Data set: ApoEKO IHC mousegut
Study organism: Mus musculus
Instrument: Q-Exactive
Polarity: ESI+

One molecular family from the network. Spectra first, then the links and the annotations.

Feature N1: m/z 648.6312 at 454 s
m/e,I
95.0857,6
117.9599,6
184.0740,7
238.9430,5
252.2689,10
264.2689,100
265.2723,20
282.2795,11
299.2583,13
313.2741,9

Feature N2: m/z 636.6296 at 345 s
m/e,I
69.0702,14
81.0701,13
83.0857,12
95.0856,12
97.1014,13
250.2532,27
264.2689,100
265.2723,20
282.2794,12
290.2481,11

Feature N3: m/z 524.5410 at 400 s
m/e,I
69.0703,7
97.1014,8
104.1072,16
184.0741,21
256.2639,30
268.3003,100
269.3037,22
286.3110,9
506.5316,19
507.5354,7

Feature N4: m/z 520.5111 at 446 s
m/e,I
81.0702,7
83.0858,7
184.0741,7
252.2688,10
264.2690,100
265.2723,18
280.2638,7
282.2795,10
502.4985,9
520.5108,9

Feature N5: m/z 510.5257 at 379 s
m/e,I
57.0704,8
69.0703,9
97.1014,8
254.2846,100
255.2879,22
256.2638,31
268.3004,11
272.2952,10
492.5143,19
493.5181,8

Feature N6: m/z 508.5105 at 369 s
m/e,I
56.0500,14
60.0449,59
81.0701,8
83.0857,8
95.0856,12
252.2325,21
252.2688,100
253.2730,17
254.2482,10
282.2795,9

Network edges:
N2 vs N4: delta m/z 116.1185, +C7H16O
N3 vs N4: delta m/z 4.0298, +H4
N1 vs N4: delta m/z 128.1201, +C8H16O
N4 vs N6: delta m/z 12.0006, +C
N3 vs N5: delta m/z 14.0153, +CH2

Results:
N4: Head-group and chain ions give ceramide: Cer 18:1;O2/16:0, C34H67NO3, [M+H-H2O]+.
N2: Level 3: Cer 18:1;O2/23:0 | C41H81NO3 | [M+H]+.
N3: Peaks explained: 506.5316 C34H68NO+, 268.3003 C18H38N+, 256.2639 C16H34NO+, 104.1072 C5H14NO+. C34H70NO2+; most likely C34H69NO2 as [M+H]+. No structure assigned.
N1: Cer 18:1;O2/24:1, C42H81NO3, [M+H]+; ceramide by its class-specific fragments. Double-bond positions are not determined.
N6: Level 4: C33H66NO2+.
N5: Best formula C33H67NO2 as [M+H]+; not identified further.
